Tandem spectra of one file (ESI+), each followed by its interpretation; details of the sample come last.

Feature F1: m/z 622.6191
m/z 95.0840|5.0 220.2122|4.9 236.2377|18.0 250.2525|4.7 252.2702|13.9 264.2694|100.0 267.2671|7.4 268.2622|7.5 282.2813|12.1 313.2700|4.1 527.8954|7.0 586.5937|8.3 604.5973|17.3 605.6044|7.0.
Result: Level 3: Cer 18:1;O2/22:0 | C40H79NO3 | [M+H]+. Retention 7.2 min.
Peaks: 236.2377: C16H30N+; 250.2525: C17H32N+; 264.2694: C18H34N+; 267.2671: C18H35O+; 268.2622: C17H34NO+; 586.5937: C40H76NO+ (2 H2O lost)

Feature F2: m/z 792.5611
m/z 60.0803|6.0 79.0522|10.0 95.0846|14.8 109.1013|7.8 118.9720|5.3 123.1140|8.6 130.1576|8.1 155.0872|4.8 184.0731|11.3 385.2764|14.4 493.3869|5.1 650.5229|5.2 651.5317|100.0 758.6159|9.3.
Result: Fragments are those of a phosphatidylethanolamine. Mass fits PE 40:6, C45H78NO8P, as [M+H]+. Retention 7.3 min.
Peaks: 95.0846: C7H11+; 109.1013: C8H13+; 385.2764: C28H35N+•; 493.3869: C30H53O5+

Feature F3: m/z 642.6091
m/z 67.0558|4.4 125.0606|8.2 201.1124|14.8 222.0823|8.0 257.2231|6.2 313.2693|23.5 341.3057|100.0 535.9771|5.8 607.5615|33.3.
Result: Fragments are those of a diacylglycerol. Mass fits DG 18:0_18:0, C39H76O5, as [M+NH4]+. Retention 7.4 min.
Peaks: 125.0606: C7H9O2+; 201.1124: C10H17O4+; 341.3057: C21H41O3+; 607.5615: C39H75O4+ (H2O + NH3 lost)

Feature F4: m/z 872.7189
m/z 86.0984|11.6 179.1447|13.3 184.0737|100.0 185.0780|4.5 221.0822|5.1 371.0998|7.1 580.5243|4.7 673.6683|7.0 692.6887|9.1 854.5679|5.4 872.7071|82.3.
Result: [M+H]+ of PC 42:1, C50H98NO8P (rule-based lipid annotation). Retention 7.4 min.
Peaks: 184.0737: C5H15NO4P+; 673.6683: C49H85+; 692.6887: C45H90NO3+; 872.7071: C50H99NO8P+ (precursor)

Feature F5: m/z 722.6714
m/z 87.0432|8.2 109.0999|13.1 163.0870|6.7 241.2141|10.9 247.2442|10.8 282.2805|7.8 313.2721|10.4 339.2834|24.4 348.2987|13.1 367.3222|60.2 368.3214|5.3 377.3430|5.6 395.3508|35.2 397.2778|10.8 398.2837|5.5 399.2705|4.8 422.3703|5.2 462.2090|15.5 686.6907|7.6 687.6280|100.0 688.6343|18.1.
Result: Level 3: DG 20:1_22:1 | C45H84O5 | [M+NH4]+. Retention 7.5 min.
Peaks: 87.0432: C4H7O2+; 282.2805: C18H36NO+; 313.2721: C19H37O3+; 367.3222: C23H43O3+; 377.3430: C25H45O2+; 395.3508: C25H47O3+; 687.6280: C45H83O4+ (H2O + NH3 lost)

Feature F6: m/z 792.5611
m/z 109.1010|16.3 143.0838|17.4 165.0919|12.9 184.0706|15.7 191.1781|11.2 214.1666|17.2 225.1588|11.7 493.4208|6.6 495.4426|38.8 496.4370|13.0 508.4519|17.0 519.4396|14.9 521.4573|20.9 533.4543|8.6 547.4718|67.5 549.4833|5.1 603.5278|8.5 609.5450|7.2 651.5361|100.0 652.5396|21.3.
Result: Ion formula C45H79NO8P+; adduct and structure open. Likely class: Glycerophospholipids. Estimated probability 1.00. Retention 7.6 min.
Peaks: 109.1010: C8H13+; 165.0919: C10H13O2+; 191.1781: C14H23+; 496.4370: C30H58NO4+; 508.4519: C35H58NO+; 519.4396: C33H59O4+; 521.4573: C33H61O4+; 533.4543: C34H61O4+; 547.4718: C35H63O4+; 609.5450: C38H73O5+; 651.5361: C43H71O4+

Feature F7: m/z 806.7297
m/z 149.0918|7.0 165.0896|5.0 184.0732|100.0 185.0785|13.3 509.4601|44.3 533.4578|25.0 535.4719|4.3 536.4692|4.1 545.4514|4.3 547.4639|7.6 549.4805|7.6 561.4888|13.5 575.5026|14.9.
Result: [M+NH4]+ of TG 47:2, C50H92O6 (rule-based lipid annotation). Retention 7.8 min.
Peaks: 533.4578: C34H61O4+; 535.4719: C34H63O4+; 536.4692: C33H62NO4+; 561.4888: C36H65O4+; 575.5026: C37H67O4+

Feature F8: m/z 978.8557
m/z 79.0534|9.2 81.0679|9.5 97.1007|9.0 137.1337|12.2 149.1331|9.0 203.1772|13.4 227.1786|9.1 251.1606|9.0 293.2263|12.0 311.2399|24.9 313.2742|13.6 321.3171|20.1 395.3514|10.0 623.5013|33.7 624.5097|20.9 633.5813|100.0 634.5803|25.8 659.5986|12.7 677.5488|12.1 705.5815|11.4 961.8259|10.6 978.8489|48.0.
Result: Ion formula C63H112NO6+; adduct and structure open. Likely class: Glycerolipids. Estimated probability 0.98. Retention 8.1 min.
Peaks: 79.0534: C6H7+; 97.1007: C7H13+; 149.1331: C11H17+; 227.1786: C17H23+; 293.2263: C22H29+; 313.2742: C19H37O3+; 395.3514: C25H47O3+; 623.5013: C41H67O4+; 624.5097: C41H68O4+•; 633.5813: C41H77O4+; 634.5803: C40H76NO4+; 659.5986: C43H79O4+; 677.5488: C45H73O4+; 705.5815: C47H77O4+; 961.8259: C63H109O6+ (NH3 lost); 978.8489: C63H112NO6+ (precursor)

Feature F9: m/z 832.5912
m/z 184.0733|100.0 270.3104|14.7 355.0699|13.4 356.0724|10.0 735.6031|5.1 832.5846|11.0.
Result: Fragments are those of a phosphatidylcholine. Mass fits PC 40:7, C48H82NO8P, as [M+H]+. Retention 8.2 min.
Peaks: 184.0733: C5H15NO4P+; 832.5846: C48H83NO8P+ (precursor)

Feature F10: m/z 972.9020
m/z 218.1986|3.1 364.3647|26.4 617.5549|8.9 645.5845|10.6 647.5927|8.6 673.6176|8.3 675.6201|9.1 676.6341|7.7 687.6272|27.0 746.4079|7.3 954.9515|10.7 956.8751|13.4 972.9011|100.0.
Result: Ion formula C62H118NO6+; adduct and structure open. Likely class: Glycerolipids. Estimated probability 1.00. Retention 8.3 min.
Peaks: 645.5845: C42H77O4+; 647.5927: C42H79O4+; 687.6272: C45H83O4+; 956.8751: C62H116O6+•; 972.9011: C62H118NO6+ (precursor)

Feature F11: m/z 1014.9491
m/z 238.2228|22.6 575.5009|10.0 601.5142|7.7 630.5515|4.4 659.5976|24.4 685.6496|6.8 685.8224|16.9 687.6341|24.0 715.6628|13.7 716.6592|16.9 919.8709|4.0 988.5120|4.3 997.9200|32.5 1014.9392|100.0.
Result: Ion formula C65H124NO6+; adduct and structure open. Likely class: Glycerolipids. Estimated probability 1.00. Retention 8.5 min.
Peaks: 575.5009: C37H67O4+; 659.5976: C43H79O4+; 685.6496: C46H85O3+; 715.6628: C47H87O4+; 919.8709: C59H115O6+ (C6H9N lost); 997.9200: C65H121O6+ (NH3 lost); 1014.9392: C65H124NO6+ (precursor)

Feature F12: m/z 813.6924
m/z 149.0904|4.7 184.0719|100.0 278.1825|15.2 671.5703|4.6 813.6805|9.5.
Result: sphingomyelin; SM 42:2;O2; C47H93N2O6P; [M+H]+. Retention 8.5 min.
Peaks: 184.0719: C5H15NO4P+; 671.5703: C40H80O5P+; 813.6805: C47H94N2O6P+ (precursor)

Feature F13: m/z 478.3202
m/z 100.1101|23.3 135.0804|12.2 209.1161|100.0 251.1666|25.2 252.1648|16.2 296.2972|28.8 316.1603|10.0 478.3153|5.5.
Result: Ion formula C27H44NO6+; adduct and structure open. Likely class: Benzene and substituted derivatives. Estimated probability 0.99. Retention 8.6 min.
Peaks: 135.0804: C9H11O+; 209.1161: C12H17O3+; 251.1666: C18H21N+•; 478.3153: C27H44NO6+ (precursor)

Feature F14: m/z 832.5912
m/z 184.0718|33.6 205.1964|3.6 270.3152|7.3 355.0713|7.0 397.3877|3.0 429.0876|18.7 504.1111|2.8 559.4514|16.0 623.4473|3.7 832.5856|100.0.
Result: [M+H]+ of PC 40:7, C48H82NO8P (rule-based lipid annotation). Sum composition; the individual chains are not resolved. Retention 8.7 min.
Peaks: 184.0718: C9H12O4+•; 270.3152: C18H40N+; 355.0713: C19H16O5P+; 832.5856: C48H83NO8P+ (precursor)

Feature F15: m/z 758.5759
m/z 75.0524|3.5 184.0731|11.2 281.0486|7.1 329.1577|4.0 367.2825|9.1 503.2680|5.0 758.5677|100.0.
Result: Level 3: PC 34:2 | C42H80NO8P | [M+H]+. Retention 10.0 min.
Peaks: 184.0731: C5H15NO4P+; 367.2825: C22H39O4+; 758.5677: C42H81NO8P+ (precursor)

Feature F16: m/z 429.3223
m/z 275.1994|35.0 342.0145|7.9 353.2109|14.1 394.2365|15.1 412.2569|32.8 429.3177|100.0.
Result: Not annotated. Retention 10.4 min.

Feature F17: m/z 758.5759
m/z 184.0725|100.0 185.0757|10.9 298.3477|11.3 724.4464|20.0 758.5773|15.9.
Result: Fragments are those of a phosphatidylcholine. Mass fits PC 34:2, C42H80NO8P, as [M+H]+. Retention 10.6 min.
Peaks: 184.0725: C5H15NO4P+; 298.3477: C20H44N+; 758.5773: C42H81NO8P+ (precursor)

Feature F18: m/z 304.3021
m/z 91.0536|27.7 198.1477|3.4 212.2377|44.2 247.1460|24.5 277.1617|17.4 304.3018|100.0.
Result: Ion formula C21H38N+; adduct and structure open. Likely class: Benzene and substituted derivatives. Estimated probability 1.00. Retention 10.8 min.
Peaks: 91.0536: C7H7+; 212.2377: C14H30N+ (C7H8 lost); 304.3018: C21H38N+ (precursor)

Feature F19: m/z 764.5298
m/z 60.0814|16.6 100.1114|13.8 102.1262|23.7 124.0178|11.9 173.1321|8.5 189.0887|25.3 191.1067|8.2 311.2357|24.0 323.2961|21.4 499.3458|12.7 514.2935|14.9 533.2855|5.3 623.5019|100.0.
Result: [M+H]+ of PE 38:6, C43H74NO8P (rule-based lipid annotation). Retention 10.9 min.
Peaks: 100.1114: C6H14N+; 173.1321: C13H17+; 191.1067: C12H15O2+; 323.2961: C21H39O2+; 514.2935: C26H45NO7P+; 623.5019: C41H67O4+

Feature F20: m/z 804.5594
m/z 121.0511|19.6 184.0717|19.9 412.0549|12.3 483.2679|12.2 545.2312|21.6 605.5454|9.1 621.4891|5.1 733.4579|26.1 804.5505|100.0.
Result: PC 38:7, C46H78NO8P, [M+H]+; phosphatidylcholine by its class-specific fragments. Retention 13.5 min.
Peaks: 121.0511: C7H7NO+•; 184.0717: C9H12O4+•; 621.4891: C41H65O4+; 804.5505: C46H79NO8P+ (precursor)

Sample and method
Instrument: 6560 Q-TOF LC/MS
Study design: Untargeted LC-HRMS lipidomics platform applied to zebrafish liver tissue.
Run type: pooled QC
Title: Lipidomics of zebrafish liver tissues
Accession: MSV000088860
